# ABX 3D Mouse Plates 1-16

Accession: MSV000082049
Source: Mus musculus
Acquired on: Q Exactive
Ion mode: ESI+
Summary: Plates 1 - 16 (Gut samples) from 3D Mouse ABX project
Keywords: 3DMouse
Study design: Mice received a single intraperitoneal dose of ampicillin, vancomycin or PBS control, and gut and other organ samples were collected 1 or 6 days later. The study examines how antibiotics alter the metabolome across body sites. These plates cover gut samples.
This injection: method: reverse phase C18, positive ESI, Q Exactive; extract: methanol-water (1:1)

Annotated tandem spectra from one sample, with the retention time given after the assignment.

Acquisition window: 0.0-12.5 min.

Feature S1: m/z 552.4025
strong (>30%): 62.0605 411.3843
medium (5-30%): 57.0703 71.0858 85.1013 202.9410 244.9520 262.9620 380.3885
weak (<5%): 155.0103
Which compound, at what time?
Lipid: LPE 23:0 (C28H58NO7P, [M+H]+). It comes off at 8.5 min.
Annotated peaks: 411.3843 C26H51O3+ loss of C2H8NO4P | 380.3885 C25H50NO+ loss of C3H9O6P | 155.0103 C3H8O5P+ | 85.1013 C6H13+ | 71.0858 C5H11+ | 62.0605 C2H8NO+ | 57.0703 C4H9+

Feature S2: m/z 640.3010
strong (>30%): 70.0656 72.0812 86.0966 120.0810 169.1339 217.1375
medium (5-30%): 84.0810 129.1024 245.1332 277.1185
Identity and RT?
C29H46N5O9S+; most likely C29H45N5O9S as [M+H]+. No structure assigned. It comes off at 3.0 min.
Annotated peaks: 277.1185 C14H17N2O4+ | 245.1332 C19H17+ | 217.1375 C10H21N2OS+ | 169.1339 C9H17N2O+ | 120.0810 C8H10N+ | 86.0966 C5H12N+ | 84.0810 C5H10N+ | 72.0812 C4H10N+ | 70.0656 C4H8N+

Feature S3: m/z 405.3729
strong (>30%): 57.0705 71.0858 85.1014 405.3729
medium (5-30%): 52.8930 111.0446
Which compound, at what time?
Ion formula C27H49O2+; adduct and structure open. Likely class: Phenols. It comes off at 8.9 min.
Annotated peaks: 405.3729 C27H49O2+ precursor | 111.0446 C6H7O2+ | 85.1014 C6H13+ | 71.0858 C5H11+ | 57.0705 C4H9+

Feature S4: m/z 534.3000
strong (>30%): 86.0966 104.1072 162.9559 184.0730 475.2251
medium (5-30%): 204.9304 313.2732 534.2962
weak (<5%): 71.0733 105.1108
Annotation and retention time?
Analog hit: LPC 16:0 | [M+Na]+ | delta +15.9772 | +S -O. Ion C24H50NNaO6PS+, neutral C24H50NO6PS. The scaffold is a hypothesis. It comes off at 6.1 min.
Annotated peaks: 534.2962 C24H50NNaO6PS+ precursor | 475.2251 C21H41NaO6PS+ loss of C3H9N | 313.2732 C19H37O3+ | 104.1072 C5H14NO+ | 86.0966 C5H12N+

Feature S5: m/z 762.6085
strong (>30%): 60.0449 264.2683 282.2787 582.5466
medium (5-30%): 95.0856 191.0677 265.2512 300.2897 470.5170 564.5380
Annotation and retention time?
Lipid HexCer 36:0;O4 (C42H83NO10, [M+H]+); chains and positions are not fixed. It comes off at 9.6 min.
Annotated peaks: 582.5466 C36H72NO4+ loss of C6H12O6 | 564.5380 C36H70NO3+ loss of C6H14O7 | 300.2897 C18H38NO2+ | 282.2787 C18H36NO+ | 264.2683 C18H34N+ | 95.0856 C7H11+ | 60.0449 C2H6NO+

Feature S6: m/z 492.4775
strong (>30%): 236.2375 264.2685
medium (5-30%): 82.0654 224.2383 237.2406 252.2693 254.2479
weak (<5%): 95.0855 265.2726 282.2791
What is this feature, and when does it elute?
Fragments are those of a ceramide. Mass fits Cer 32:1;O2, C32H63NO3, as [M+H-H2O]+. It comes off at 9.8 min.
Annotated peaks: 282.2791 C18H36NO+ | 264.2685 C18H34N+ | 254.2479 C16H32NO+ | 252.2693 C17H34N+ | 236.2375 C16H30N+ | 224.2383 C15H30N+ | 82.0654 C5H8N+

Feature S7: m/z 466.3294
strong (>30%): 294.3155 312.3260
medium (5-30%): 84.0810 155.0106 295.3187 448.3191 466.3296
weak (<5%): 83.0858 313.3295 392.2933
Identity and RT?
Ion formula C23H49NO6P+; adduct and structure open. Likely class: Glycerophospholipids. It comes off at 6.9 min.
Annotated peaks: 466.3296 C23H49NO6P+ precursor | 448.3191 C23H47NO5P+ loss of H2O | 392.2933 C20H43NO4P+ loss of C3H6O2 | 312.3260 C20H42NO+ loss of C3H7O5P | 294.3155 C20H40N+ loss of C3H9O6P | 155.0106 C3H8O5P+ | 84.0810 C5H10N+

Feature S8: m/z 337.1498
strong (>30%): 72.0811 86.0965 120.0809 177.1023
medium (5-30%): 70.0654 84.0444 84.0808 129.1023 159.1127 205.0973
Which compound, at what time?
C15H21N4O5+; most likely C15H20N4O5 as [M+H]+. No structure assigned. Likely class: Polypeptides. It comes off at 0.7 min.
Annotated peaks: 205.0973 C11H13N2O2+ loss of C4H8N2O3 | 177.1023 C10H13N2O+ loss of C5H8N2O4 | 159.1127 C7H15N2O2+ loss of C8H6N2O3 | 120.0809 C8H10N+ | 86.0965 C5H12N+ | 84.0808 C5H10N+ | 84.0444 C4H6NO+ | 72.0811 C4H10N+ | 70.0654 C4H8N+
Structure candidates for C15H20N4O5 [M+H]+, most likely first: NCC(=O)NC(Cc1ccccc1)C(=O)NCC(=O)NCC(=O)O (0.51) | other (0.49)

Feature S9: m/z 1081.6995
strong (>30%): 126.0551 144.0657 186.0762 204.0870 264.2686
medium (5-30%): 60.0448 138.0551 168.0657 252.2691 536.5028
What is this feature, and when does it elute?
Ion formula C54H101N2O19+; adduct and structure open. Likely class: Sphingolipids. It comes off at 8.9 min.
Annotated peaks: 264.2686 C18H34N+ | 252.2691 C17H34N+ | 204.0870 C8H14NO5+ | 186.0762 C8H12NO4+ | 168.0657 C8H10NO3+ | 144.0657 C6H10NO3+ | 138.0551 C7H8NO2+ | 126.0551 C6H8NO2+ | 60.0448 C2H6NO+

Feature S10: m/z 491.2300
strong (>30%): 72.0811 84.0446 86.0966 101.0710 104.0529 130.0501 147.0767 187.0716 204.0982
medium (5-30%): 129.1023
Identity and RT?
C19H35N6O7S+; most likely C19H34N6O7S as [M+H]+. No structure assigned. Likely class: Polypeptides. It comes off at 0.6 min.
Annotated peaks: 204.0982 C7H14N3O4+ | 187.0716 C7H11N2O4+ | 147.0767 C5H11N2O3+ | 130.0501 C5H8NO3+ | 104.0529 C4H10NS+ | 101.0710 C4H9N2O+ | 86.0966 C5H12N+ | 84.0446 C4H6NO+ | 72.0811 C4H10N+
Structure candidates for C19H34N6O7S [M+H]+, most likely first: CSCCC(NC(=O)CNC(=O)C(N)C(C)C)C(=O)NCC(=O)NC(CCC(N)=O)C(=O)O (0.12) | CSCCC(NC(=O)C(NC(=O)CN)C(C)C)C(=O)NCC(=O)NC(CCC(N)=O)C(=O)O (in silico) (0.07) | other (0.81)

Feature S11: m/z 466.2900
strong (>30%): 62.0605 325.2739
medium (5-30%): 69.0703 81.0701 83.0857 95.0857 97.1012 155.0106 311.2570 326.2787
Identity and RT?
Lipid LPE 17:1 (C22H44NO7P, [M+H]+); chains and positions are not fixed. It comes off at 6.0 min.
Annotated peaks: 325.2739 C20H37O3+ loss of C2H8NO4P | 155.0106 C3H8O5P+ | 97.1012 C7H13+ | 95.0857 C7H11+ | 83.0857 C6H11+ | 81.0701 C6H9+ | 69.0703 C5H9+ | 62.0605 C2H8NO+

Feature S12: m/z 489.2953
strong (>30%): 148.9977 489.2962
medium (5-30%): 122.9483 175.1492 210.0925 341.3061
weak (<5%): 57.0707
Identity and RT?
C23H47NaO7P+; most likely C23H47O7P as [M+Na]+. No structure assigned. Likely class: Glycerophospholipids. It comes off at 9.1 min.
Annotated peaks: 489.2962 C23H47NaO7P+ precursor | 341.3061 C21H41O3+ loss of C2H6NaO4P | 175.1492 C13H19+ | 148.9977 C2H7NaO4P+ | 122.9483 CO5P+ | 57.0707 C4H9+
Structure candidates for C23H47O7P [M+Na]+, most likely first: CCCCCCCCCCCCCCCCCC(=O)OCC(O)COP(=O)(OC)OC (in silico) (0.17) | CCCCCCCCCCCCCCCCCC(=O)OCC(O)COP(=O)(O)OCC (in silico) (0.06) | other (0.77)

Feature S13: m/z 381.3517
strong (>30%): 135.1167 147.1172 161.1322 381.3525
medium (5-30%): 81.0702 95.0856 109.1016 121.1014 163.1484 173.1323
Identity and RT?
Ion formula C28H45+; adduct and structure open. Likely class: Steroids and steroid derivatives. It comes off at 9.8 min.
Annotated peaks: 381.3525 C28H45+ precursor | 173.1323 C13H17+ | 163.1484 C12H19+ | 161.1322 C12H17+ | 147.1172 C11H15+ | 135.1167 C10H15+ | 121.1014 C9H13+ | 109.1016 C8H13+ | 95.0856 C7H11+ | 81.0702 C6H9+
Structure candidates, most likely first: 24-Methylenecholesterol, C=C(CCC(C)C1CCC2C3CC=C4CC(O)CCC4(C)C3CCC12C)C(C)C as [M+H-H2O]+ (0.07) | CC(CC1=CCCCC1)C1CCC2C3CC=C4CCCCC4(C)C3CCC12C as [M+H]+ (0.04) | CC(C=CC(C)C(C)C)=C1CCC2C3CC=C4CCCCC4(C)C3CCC12C as [M+H]+ (0.03) | CCC(C)(O)CCCC(C)C1CCC2C3CC=C4CC(O)CCC4(C)C3CCC12C as [M+H-2H2O]+ (0.03) | other (0.83)

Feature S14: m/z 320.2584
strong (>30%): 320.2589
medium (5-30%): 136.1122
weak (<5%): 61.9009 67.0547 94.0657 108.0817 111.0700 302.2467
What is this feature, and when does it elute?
C20H34NO2+; most likely C20H33NO2 as [M+H]+. No structure assigned. It comes off at 7.5 min.
Annotated peaks: 320.2589 C20H34NO2+ precursor | 136.1122 C9H14N+ loss of C11H20O2 | 108.0817 C7H10N+ | 94.0657 C6H8N+ | 67.0547 C5H7+
Structure candidates for C20H33NO2 [M+H]+, most likely first: O=C(CCCCCCCCCCCCCO)Nc1ccccc1 (in silico) (0.19) | other (0.81)

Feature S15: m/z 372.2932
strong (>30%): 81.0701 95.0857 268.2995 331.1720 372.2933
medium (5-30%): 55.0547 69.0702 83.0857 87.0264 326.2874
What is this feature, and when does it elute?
C21H42NO2S+; most likely C21H41NO2S as [M+H]+. No structure assigned. Likely class: Carboxylic acids and derivatives. It comes off at 7.9 min.
Annotated peaks: 372.2933 C21H42NO2S+ precursor | 326.2874 C20H40NS+ loss of CH2O2 | 268.2995 C18H38N+ loss of C3H4O2S | 95.0857 C7H11+ | 87.0264 C4H7S+ | 83.0857 C6H11+ | 81.0701 C6H9+ | 69.0702 C5H9+ | 55.0547 C4H7+
Structure candidates for C21H41NO2S [M+H]+, most likely first: CCCCCCCCCCCCCCCCCC1NC(C(=O)O)CS1 (in silico) (0.20) | 2-(octadec-9-enylamino)-3-sulfanylpropanoic acid, CCCCCCCCC=CCCCCCCCCNC(CS)C(=O)O (0.04) | other (0.76)

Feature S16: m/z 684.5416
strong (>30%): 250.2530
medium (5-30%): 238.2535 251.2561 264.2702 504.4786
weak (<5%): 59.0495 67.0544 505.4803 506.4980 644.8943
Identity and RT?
C39H74NO8+; most likely C39H73NO8 as [M+H]+. No structure assigned. Likely class: Sphingolipids. It comes off at 9.2 min.
Annotated peaks: 504.4786 C33H62NO2+ loss of C6H12O6 | 250.2530 C17H32N+ | 238.2535 C16H32N+

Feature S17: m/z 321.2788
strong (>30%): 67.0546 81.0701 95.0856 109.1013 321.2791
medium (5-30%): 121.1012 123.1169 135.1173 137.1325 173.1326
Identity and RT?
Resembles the [M+H-H2O]+ spectrum of FA 20:2;O (m/z 307.2632); the precursor differs by +CH2. That gives C21H37O2+. Most simply one more CH2 (methylated form or homolog), position undetermined. It comes off at 9.0 min.
Annotated peaks: 321.2791 C21H37O2+ precursor | 173.1326 C13H17+ loss of C8H20O2 | 137.1325 C10H17+ loss of C11H20O2 | 135.1173 C10H15+ loss of C11H22O2 | 123.1169 C9H15+ loss of C12H22O2 | 121.1012 C9H13+ | 109.1013 C8H13+ | 95.0856 C7H11+ | 81.0701 C6H9+ | 67.0546 C5H7+

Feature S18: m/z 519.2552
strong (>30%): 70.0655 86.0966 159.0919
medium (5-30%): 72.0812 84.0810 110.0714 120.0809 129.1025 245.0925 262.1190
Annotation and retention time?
Ion formula C24H35N6O7+; adduct and structure open. Likely class: Polypeptides. It comes off at 3.0 min.
Annotated peaks: 262.1190 C13H16N3O3+ | 245.0925 C13H13N2O3+ | 159.0919 C10H11N2+ | 120.0809 C8H10N+ | 110.0714 C5H8N3+ | 86.0966 C5H12N+ | 84.0810 C5H10N+ | 72.0812 C4H10N+ | 70.0655 C4H8N+

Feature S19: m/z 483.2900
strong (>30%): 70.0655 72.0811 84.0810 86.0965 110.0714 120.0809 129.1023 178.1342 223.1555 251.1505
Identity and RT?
C22H39N6O6+; most likely C22H38N6O6 as [M+H]+. No structure assigned. Likely class: Polypeptides. It comes off at 0.7 min.
Annotated peaks: 251.1505 C12H19N4O2+ | 223.1555 C11H19N4O+ | 178.1342 C10H16N3+ | 120.0809 C8H10N+ | 110.0714 C5H8N3+ | 86.0965 C5H12N+ | 84.0810 C5H10N+ | 72.0811 C4H10N+ | 70.0655 C4H8N+

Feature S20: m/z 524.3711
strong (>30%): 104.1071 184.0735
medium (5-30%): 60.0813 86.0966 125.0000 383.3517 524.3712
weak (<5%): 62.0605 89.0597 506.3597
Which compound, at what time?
Ion formula C26H55NO7P+; adduct and structure open. Likely class: Glycerophospholipids. It comes off at 7.8 min.
Annotated peaks: 524.3712 C26H55NO7P+ precursor | 506.3597 C26H53NO6P+ loss of H2O | 383.3517 C24H47O3+ loss of C2H8NO4P | 184.0735 C5H15NO4P+ | 125.0000 C2H6O4P+ | 104.1071 C5H14NO+ | 86.0966 C5H12N+ | 60.0813 C3H10N+

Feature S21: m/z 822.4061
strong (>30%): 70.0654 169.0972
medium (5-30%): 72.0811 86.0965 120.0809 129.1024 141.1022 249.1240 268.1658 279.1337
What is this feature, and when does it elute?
C41H56N7O11+; most likely C41H55N7O11 as [M+H]+. No structure assigned. Likely class: Carboxylic acids and derivatives. It comes off at 3.3 min.
Annotated peaks: 279.1337 C14H19N2O4+ | 268.1658 C13H22N3O3+ | 249.1240 C13H17N2O3+ | 169.0972 C8H13N2O2+ | 141.1022 C7H13N2O+ | 120.0809 C8H10N+ | 86.0965 C5H12N+ | 72.0811 C4H10N+ | 70.0654 C4H8N+

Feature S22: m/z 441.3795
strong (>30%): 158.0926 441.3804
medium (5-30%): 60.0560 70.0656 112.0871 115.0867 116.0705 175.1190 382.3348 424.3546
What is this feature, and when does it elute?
C24H48N4O3, [M+H]+: CCCCCCCCCCCCCCCCCC(=O)NC(CCCN=C(N)N)C(=O)O or an isomer (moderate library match). Chain isomers are possible. It comes off at 6.5 min.
Annotated peaks: 441.3804 C24H49N4O3+ precursor | 424.3546 C24H46N3O3+ loss of NH3 | 175.1190 C6H15N4O2+ | 158.0926 C6H12N3O2+ | 116.0705 C5H10NO2+ | 115.0867 C5H11N2O+ | 112.0871 C5H10N3+ | 70.0656 C4H8N+

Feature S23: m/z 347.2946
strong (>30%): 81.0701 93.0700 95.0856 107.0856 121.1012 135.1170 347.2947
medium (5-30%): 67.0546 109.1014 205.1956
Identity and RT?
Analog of FA 22:4; mass difference +14.0157, +CH2. Likely C23H38O2, observed as [M+H]+. Suggests one more CH2 (methylated form or homolog). The formula is firmer than the structure. It comes off at 9.1 min.
Annotated peaks: 347.2947 C23H39O2+ precursor | 205.1956 C15H25+ loss of C8H14O2 | 135.1170 C10H15+ | 121.1012 C9H13+ | 109.1014 C8H13+ | 107.0856 C8H11+ | 95.0856 C7H11+ | 93.0700 C7H9+ | 81.0701 C6H9+

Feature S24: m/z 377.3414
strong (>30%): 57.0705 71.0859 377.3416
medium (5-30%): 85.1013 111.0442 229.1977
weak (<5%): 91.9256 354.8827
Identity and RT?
Ion formula C25H45O2+; adduct and structure open. Likely class: Phenols. It comes off at 9.3 min.
Annotated peaks: 377.3416 C25H45O2+ precursor | 111.0442 C6H7O2+ | 85.1013 C6H13+ | 71.0859 C5H11+ | 57.0705 C4H9+
